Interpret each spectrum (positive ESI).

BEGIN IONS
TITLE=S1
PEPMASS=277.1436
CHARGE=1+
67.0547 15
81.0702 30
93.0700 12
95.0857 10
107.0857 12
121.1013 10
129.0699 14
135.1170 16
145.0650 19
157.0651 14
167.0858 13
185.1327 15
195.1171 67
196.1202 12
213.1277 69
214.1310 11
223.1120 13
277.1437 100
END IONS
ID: Ion formula C16H21O4+; adduct and structure open. Estimated probability 0.95. It comes off at 198 s.
Peak formulas, by exact mass: 277.1437 = C16H21O4+ (precursor); 223.1120 = C16H15O+ (loss of 3 H2O); 213.1277 = C15H17O+ (loss of CH2O2 + H2O); 195.1171 = C15H15+ (loss of CH6O4); 185.1327 = C14H17+ (loss of C2H4O4); 167.0858 = C13H11+ (loss of C3H10O4); 157.0651 = C11H9O+ (loss of C5H12O3); 145.0650 = C10H9O+ (loss of C6H12O3); 135.1170 = C10H15+ (loss of C6H6O4); 129.0699 = C10H9+ (loss of C6H12O4); 121.1013 = C9H13+ (loss of C7H8O4); 107.0857 = C8H11+ (loss of C8H10O4); 95.0857 = C7H11+ (loss of C9H10O4); 93.0700 = C7H9+ (loss of C9H12O4); 81.0702 = C6H9+ (loss of C10H12O4); 67.0547 = C5H7+

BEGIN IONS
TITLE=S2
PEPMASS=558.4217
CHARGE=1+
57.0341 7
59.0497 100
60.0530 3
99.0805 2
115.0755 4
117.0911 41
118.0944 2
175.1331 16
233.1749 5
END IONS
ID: C27H56O10, seen as [M+NH4]+; assigned to PPG (9), CC(O)COC(C)COC(C)COC(C)COC(C)COC(C)COC(C)COC(C)COC(C)CO. Likely class: Organooxygen compounds. Estimated probability 0.97. It comes off at 198 s.
Peak formulas, by exact mass: 233.1749 = C12H25O4+; 175.1331 = C9H19O3+; 117.0911 = C6H13O2+; 115.0755 = C6H11O2+; 59.0497 = C3H7O+; 57.0341 = C3H5O+
Ranked candidates for C27H56O10 [M+NH4]+: PPG (9), CC(O)COC(C)COC(C)COC(C)COC(C)COC(C)COC(C)COC(C)COC(C)CO, p=97%; none of these, p=3%

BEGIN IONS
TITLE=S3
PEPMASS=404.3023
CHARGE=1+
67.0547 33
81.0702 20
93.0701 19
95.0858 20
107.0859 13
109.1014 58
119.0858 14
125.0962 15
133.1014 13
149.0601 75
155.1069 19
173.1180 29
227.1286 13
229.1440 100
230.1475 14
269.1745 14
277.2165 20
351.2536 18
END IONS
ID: Ion C21H42NO6+, likely [M+NH4]+ of C21H38O6; structure open. Estimated probability 0.96. It comes off at 210 s.
Peak formulas, by exact mass: 351.2536 = C21H35O4+ (loss of 2 H2O + NH3); 277.2165 = C18H29O2+ (loss of C3H13NO4); 229.1440 = C12H21O4+ (loss of C9H21NO2); 173.1180 = C9H17O3+; 155.1069 = C9H15O2+; 149.0601 = C9H9O2+; 133.1014 = C10H13+; 125.0962 = C8H13O+; 119.0858 = C9H11+; 109.1014 = C8H13+; 107.0859 = C8H11+; 95.0858 = C7H11+; 93.0701 = C7H9+; 81.0702 = C6H9+; 67.0547 = C5H7+

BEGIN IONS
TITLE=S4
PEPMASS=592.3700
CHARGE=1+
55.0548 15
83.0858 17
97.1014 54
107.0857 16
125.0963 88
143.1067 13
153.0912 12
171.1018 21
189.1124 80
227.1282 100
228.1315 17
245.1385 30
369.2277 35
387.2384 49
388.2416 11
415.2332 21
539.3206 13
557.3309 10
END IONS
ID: Ion C29H54NO11+, likely [M+NH4]+ of C29H50O11; structure open. Estimated probability 1.00. It comes off at 217 s.
Peak formulas, by exact mass: 557.3309 = C29H49O10+ (loss of H2O + NH3); 539.3206 = C29H47O9+ (loss of 2 H2O + NH3); 415.2332 = C21H35O8+ (loss of C8H19NO3); 387.2384 = C20H35O7+; 369.2277 = C20H33O6+; 245.1385 = C12H21O5+; 227.1282 = C12H19O4+; 189.1124 = C9H17O4+; 171.1018 = C9H15O3+; 153.0912 = C9H13O2+; 143.1067 = C8H15O2+; 125.0963 = C8H13O+; 107.0857 = C8H11+; 97.1014 = C7H13+; 83.0858 = C6H11+; 55.0548 = C4H7+

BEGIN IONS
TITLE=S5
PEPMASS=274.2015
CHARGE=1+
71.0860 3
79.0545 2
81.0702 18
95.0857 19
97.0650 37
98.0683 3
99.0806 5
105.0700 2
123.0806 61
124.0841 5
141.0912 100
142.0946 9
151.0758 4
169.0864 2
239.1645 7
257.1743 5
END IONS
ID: Ion C14H28NO4+, likely [M+NH4]+ of C14H24O4; structure open. Estimated probability 0.99. It comes off at 216 s.
Peak formulas, by exact mass: 257.1743 = C14H25O4+ (loss of NH3); 239.1645 = C14H23O3+ (loss of H2O + NH3); 141.0912 = C8H13O2+ (loss of C6H15NO2); 123.0806 = C8H11O+ (loss of C6H17NO3); 99.0806 = C6H11O+ (loss of C8H17NO3); 97.0650 = C6H9O+ (loss of C8H19NO3); 95.0857 = C7H11+ (loss of C7H17NO4); 81.0702 = C6H9+ (loss of C8H19NO4)

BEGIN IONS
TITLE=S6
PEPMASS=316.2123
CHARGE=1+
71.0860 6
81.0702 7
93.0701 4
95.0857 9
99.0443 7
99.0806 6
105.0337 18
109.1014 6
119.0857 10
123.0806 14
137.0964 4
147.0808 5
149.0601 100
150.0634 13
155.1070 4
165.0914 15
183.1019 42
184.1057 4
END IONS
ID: Ion C16H30NO5+, likely [M+NH4]+ of C16H26O5; structure open. Estimated probability 0.93. It comes off at 207 s.
Peak formulas, by exact mass: 183.1019 = C10H15O3+ (loss of C6H15NO2); 165.0914 = C10H13O2+ (loss of C6H17NO3); 155.1070 = C9H15O2+ (loss of C7H15NO3); 149.0601 = C9H9O2+ (loss of C7H21NO3); 147.0808 = C10H11O+ (loss of C6H19NO4); 123.0806 = C8H11O+ (loss of C8H19NO4); 119.0857 = C9H11+ (loss of C7H19NO5); 109.1014 = C8H13+; 105.0337 = C7H5O+; 99.0806 = C6H11O+; 99.0443 = C5H7O2+; 95.0857 = C7H11+; 93.0701 = C7H9+; 81.0702 = C6H9+; 71.0860 = C5H11+

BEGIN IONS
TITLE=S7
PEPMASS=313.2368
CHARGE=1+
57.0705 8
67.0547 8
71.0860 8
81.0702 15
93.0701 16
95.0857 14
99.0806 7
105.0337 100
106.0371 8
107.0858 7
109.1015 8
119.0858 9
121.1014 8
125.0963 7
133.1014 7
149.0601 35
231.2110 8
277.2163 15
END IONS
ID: Ion C18H33O4+, likely [M+H]+ of C18H32O4; structure open. Estimated probability 0.85. It comes off at 207 s.
Peak formulas, by exact mass: 277.2163 = C18H29O2+ (loss of 2 H2O); 231.2110 = C17H27+ (loss of CH6O4); 149.0601 = C9H9O2+ (loss of C9H24O2); 133.1014 = C10H13+ (loss of C8H20O4); 125.0963 = C8H13O+ (loss of C10H20O3); 121.1014 = C9H13+ (loss of C9H20O4); 119.0858 = C9H11+ (loss of C9H22O4); 109.1015 = C8H13+; 107.0858 = C8H11+; 105.0337 = C7H5O+; 99.0806 = C6H11O+; 95.0857 = C7H11+; 93.0701 = C7H9+; 81.0702 = C6H9+; 71.0860 = C5H11+; 67.0547 = C5H7+; 57.0705 = C4H9+

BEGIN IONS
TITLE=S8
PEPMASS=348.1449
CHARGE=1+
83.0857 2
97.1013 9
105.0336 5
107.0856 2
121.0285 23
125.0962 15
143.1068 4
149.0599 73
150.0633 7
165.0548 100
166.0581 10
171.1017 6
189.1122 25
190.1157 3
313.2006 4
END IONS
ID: Ion C18H22NO6+, likely [M+NH4]+ of C18H18O6; structure open. Likely class: Benzene and substituted derivatives. Estimated probability 0.95. It comes off at 200 s.
Peak formulas, by exact mass: 189.1122 = C9H17O4+ (loss of C9H5NO2); 171.1017 = C9H15O3+ (loss of C9H7NO3); 165.0548 = C9H9O3+ (loss of C9H13NO3); 149.0599 = C9H9O2+ (loss of C9H13NO4); 125.0962 = C8H13O+; 121.0285 = C7H5O2+; 105.0336 = C7H5O+; 97.1013 = C7H13+
Ranked candidates for C18H18O6 [M+NH4]+: O=C(OCCOCCOC(=O)c1ccc(O)cc1)c1ccccc1 (in silico), p=12%; O=C(OCCOCCOC(=O)c1ccccc1O)c1ccccc1 (in silico), p=4%; O=C(OCCOCCOC(=O)c1cccc(O)c1)c1ccccc1 (in silico), p=4%; none of these, p=80%

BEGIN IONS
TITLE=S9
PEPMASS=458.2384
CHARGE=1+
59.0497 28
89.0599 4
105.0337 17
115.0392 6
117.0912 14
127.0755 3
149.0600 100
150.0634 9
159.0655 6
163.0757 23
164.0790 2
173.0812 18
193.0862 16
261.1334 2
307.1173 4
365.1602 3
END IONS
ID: Ion C22H36NO9+, likely [M+NH4]+ of C22H32O9; structure open. Estimated probability 0.96. It comes off at 205 s.
Peak formulas, by exact mass: 193.0862 = C11H13O3+; 173.0812 = C8H13O4+; 163.0757 = C10H11O2+; 159.0655 = C7H11O4+; 149.0600 = C9H9O2+; 117.0912 = C6H13O2+; 115.0392 = C5H7O3+; 105.0337 = C7H5O+; 59.0497 = C3H7O+

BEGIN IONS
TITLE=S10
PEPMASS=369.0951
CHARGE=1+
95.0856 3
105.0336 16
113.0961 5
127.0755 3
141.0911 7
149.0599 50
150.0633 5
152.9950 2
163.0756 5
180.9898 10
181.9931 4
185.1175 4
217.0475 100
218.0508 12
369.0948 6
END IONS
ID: Ion C18H18NaO7+, likely [M+Na]+ of C18H18O7; structure open. Another ion of the same compound would help confirm this. Estimated probability 0.93. It comes off at 219 s.
Peak formulas, by exact mass: 369.0948 = C18H18NaO7+ (precursor); 217.0475 = C10H10NaO4+ (loss of C8H8O3); 163.0756 = C10H11O2+; 149.0599 = C9H9O2+; 141.0911 = C8H13O2+; 113.0961 = C7H13O+; 105.0336 = C7H5O+

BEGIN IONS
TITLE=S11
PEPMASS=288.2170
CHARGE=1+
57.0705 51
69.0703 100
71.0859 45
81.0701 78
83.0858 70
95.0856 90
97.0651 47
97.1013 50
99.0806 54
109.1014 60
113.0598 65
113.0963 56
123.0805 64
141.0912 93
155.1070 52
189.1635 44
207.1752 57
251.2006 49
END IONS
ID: Ion formula probably C15H30NO4+. Estimated probability 0.81. It comes off at 212 s.
Peak formulas, by exact mass: 207.1752 = C14H23O+ (loss of CH7NO3); 189.1635 = C14H21+ (loss of CH9NO4); 155.1070 = C9H15O2+ (loss of C6H15NO2); 141.0912 = C8H13O2+ (loss of C7H17NO2); 123.0805 = C8H11O+ (loss of C7H19NO3); 113.0963 = C7H13O+ (loss of C8H17NO3); 113.0598 = C6H9O2+ (loss of C9H21NO2); 109.1014 = C8H13+ (loss of C7H17NO4); 99.0806 = C6H11O+ (loss of C9H19NO3); 97.1013 = C7H13+ (loss of C8H17NO4); 97.0651 = C6H9O+ (loss of C9H21NO3); 95.0856 = C7H11+ (loss of C8H19NO4); 83.0858 = C6H11+; 81.0701 = C6H9+; 71.0859 = C5H11+; 69.0703 = C5H9+; 57.0705 = C4H9+

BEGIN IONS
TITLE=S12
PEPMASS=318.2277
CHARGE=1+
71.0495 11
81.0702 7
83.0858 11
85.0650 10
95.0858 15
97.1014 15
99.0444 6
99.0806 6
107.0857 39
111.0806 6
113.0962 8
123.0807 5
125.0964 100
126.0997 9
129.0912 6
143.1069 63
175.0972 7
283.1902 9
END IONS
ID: Ion C16H32NO5+, likely [M+NH4]+ of C16H28O5; structure open. Estimated probability 0.99. It comes off at 205 s.
Peak formulas, by exact mass: 283.1902 = C16H27O4+ (loss of H2O + NH3); 175.0972 = C8H15O4+ (loss of C8H17NO); 143.1069 = C8H15O2+ (loss of C8H17NO3); 129.0912 = C7H13O2+ (loss of C9H19NO3); 125.0964 = C8H13O+ (loss of C8H19NO4); 123.0807 = C8H11O+ (loss of C8H21NO4); 113.0962 = C7H13O+; 111.0806 = C7H11O+; 107.0857 = C8H11+; 99.0806 = C6H11O+; 99.0444 = C5H7O2+; 97.1014 = C7H13+; 95.0858 = C7H11+; 85.0650 = C5H9O+; 83.0858 = C6H11+; 81.0702 = C6H9+; 71.0495 = C4H7O+

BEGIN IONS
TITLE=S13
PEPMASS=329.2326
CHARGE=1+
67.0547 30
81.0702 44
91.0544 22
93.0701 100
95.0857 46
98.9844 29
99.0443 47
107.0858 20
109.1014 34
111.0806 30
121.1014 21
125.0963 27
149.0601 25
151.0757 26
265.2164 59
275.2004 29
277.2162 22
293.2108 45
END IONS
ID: Ion C18H33O5+, likely [M+H]+ of C18H32O5; structure open. Estimated probability 0.90. It comes off at 210 s.
Peak formulas, by exact mass: 293.2108 = C18H29O3+ (loss of 2 H2O); 275.2004 = C18H27O2+ (loss of 3 H2O); 265.2164 = C17H29O2+ (loss of CH2O2 + H2O); 151.0757 = C9H11O2+ (loss of C9H22O3); 149.0601 = C9H9O2+ (loss of C9H24O3); 125.0963 = C8H13O+; 121.1014 = C9H13+; 111.0806 = C7H11O+; 109.1014 = C8H13+; 107.0858 = C8H11+; 99.0443 = C5H7O2+; 95.0857 = C7H11+; 93.0701 = C7H9+; 91.0544 = C7H7+; 81.0702 = C6H9+; 67.0547 = C5H7+

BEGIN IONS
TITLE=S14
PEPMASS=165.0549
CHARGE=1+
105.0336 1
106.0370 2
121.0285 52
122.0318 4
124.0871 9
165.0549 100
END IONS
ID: Ion formula C9H9O3+; adduct and structure open. Estimated probability 1.00. It comes off at 200 s.
Peak formulas, by exact mass: 165.0549 = C9H9O3+ (precursor); 121.0285 = C7H5O2+ (loss of C2H4O)

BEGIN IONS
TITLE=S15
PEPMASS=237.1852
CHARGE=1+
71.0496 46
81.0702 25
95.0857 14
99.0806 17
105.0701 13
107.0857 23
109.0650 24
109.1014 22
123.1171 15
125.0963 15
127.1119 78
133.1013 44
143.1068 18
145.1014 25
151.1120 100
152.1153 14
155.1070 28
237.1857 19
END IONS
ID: Ion formula C15H25O2+; adduct and structure open. Estimated probability 1.00. It comes off at 203 s.
Peak formulas, by exact mass: 237.1857 = C15H25O2+ (precursor); 155.1070 = C9H15O2+ (loss of C6H10); 151.1120 = C10H15O+ (loss of C5H10O); 143.1068 = C8H15O2+ (loss of C7H10); 133.1013 = C10H13+ (loss of C5H12O2); 127.1119 = C8H15O+ (loss of C7H10O); 125.0963 = C8H13O+ (loss of C7H12O); 123.1171 = C9H15+ (loss of C6H10O2); 109.1014 = C8H13+ (loss of C7H12O2); 109.0650 = C7H9O+ (loss of C8H16O); 107.0857 = C8H11+ (loss of C7H14O2); 105.0701 = C8H9+ (loss of C7H16O2); 99.0806 = C6H11O+ (loss of C9H14O); 95.0857 = C7H11+ (loss of C8H14O2); 81.0702 = C6H9+ (loss of C9H16O2); 71.0496 = C4H7O+ (loss of C11H18O)

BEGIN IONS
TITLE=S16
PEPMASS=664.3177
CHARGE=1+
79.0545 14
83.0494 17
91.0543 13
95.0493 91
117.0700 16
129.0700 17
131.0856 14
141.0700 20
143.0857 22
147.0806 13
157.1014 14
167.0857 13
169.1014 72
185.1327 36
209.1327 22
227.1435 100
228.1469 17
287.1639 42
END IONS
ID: Ion C30H50NO15+, likely [M+NH4]+ of C30H46O15; structure open. Estimated probability 0.92. It comes off at 201 s.
Peak formulas, by exact mass: 287.1639 = C18H23O3+; 227.1435 = C16H19O+; 209.1327 = C16H17+; 185.1327 = C14H17+; 169.1014 = C13H13+; 167.0857 = C13H11+; 157.1014 = C12H13+; 147.0806 = C10H11O+; 143.0857 = C11H11+; 141.0700 = C11H9+; 131.0856 = C10H11+; 129.0700 = C10H9+; 117.0700 = C9H9+; 95.0493 = C6H7O+; 91.0543 = C7H7+; 83.0494 = C5H7O+; 79.0545 = C6H7+

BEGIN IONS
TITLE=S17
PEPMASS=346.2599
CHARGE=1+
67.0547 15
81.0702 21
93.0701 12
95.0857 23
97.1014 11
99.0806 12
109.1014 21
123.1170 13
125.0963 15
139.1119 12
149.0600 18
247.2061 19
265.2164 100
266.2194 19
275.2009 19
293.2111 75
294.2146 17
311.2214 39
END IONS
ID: Ion C18H36NO5+, likely [M+NH4]+ of C18H32O5; structure open. Estimated probability 0.98. It comes off at 209 s.
Peak formulas, by exact mass: 311.2214 = C18H31O4+ (loss of H2O + NH3); 293.2111 = C18H29O3+ (loss of 2 H2O + NH3); 275.2009 = C18H27O2+ (loss of H9NO3); 265.2164 = C17H29O2+ (loss of CH7NO3); 247.2061 = C17H27O+ (loss of CH9NO4); 149.0600 = C9H9O2+ (loss of C9H27NO3); 139.1119 = C9H15O+; 125.0963 = C8H13O+; 123.1170 = C9H15+; 109.1014 = C8H13+; 99.0806 = C6H11O+; 97.1014 = C7H13+; 95.0857 = C7H11+; 93.0701 = C7H9+; 81.0702 = C6H9+; 67.0547 = C5H7+

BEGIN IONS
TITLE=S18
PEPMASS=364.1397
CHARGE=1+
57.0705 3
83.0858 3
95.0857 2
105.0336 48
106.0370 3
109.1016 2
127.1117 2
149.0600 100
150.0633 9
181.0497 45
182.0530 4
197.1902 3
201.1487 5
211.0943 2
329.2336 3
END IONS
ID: Ion C18H22NO7+, likely [M+NH4]+ of C18H18O7; structure open. Estimated probability 1.00. It comes off at 220 s.
Peak formulas, by exact mass: 181.0497 = C9H9O4+ (loss of C9H13NO3); 149.0600 = C9H9O2+; 105.0336 = C7H5O+

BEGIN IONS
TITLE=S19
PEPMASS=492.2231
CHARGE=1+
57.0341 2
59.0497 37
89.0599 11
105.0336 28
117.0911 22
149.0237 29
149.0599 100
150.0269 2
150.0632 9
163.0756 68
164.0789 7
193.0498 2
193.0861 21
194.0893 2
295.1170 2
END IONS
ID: Ion C25H34NO9+, likely [M+NH4]+ of C25H30O9; structure open. Estimated probability 0.99. It comes off at 217 s.
Peak formulas, by exact mass: 193.0861 = C11H13O3+; 163.0756 = C10H11O2+; 149.0599 = C9H9O2+; 149.0237 = C8H5O3+; 117.0911 = C6H13O2+; 105.0336 = C7H5O+; 89.0599 = C4H9O2+; 59.0497 = C3H7O+

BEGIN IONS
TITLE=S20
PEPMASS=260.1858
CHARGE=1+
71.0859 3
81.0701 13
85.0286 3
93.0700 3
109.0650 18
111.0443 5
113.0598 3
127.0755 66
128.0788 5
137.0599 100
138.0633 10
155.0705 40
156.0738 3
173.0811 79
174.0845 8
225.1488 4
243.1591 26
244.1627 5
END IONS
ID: Ion C13H26NO4+, likely [M+NH4]+ of C13H22O4; structure open. Estimated probability 0.99. It comes off at 212 s.
Peak formulas, by exact mass: 243.1591 = C13H23O4+ (loss of NH3); 225.1488 = C13H21O3+ (loss of H2O + NH3); 173.0811 = C8H13O4+ (loss of C5H13N); 137.0599 = C8H9O2+ (loss of C5H17NO2); 127.0755 = C7H11O2+ (loss of C6H15NO2); 111.0443 = C6H7O2+ (loss of C7H19NO2); 109.0650 = C7H9O+ (loss of C6H17NO3); 81.0701 = C6H9+ (loss of C7H17NO4)

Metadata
Organism: Homo sapiens
Instrument: Q Exactive
Method: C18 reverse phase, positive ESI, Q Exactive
Extract: ethanol-water (9:1)
Time: day 1
Material: feces
Tags: SEED, untargeted metabolomics, fecal
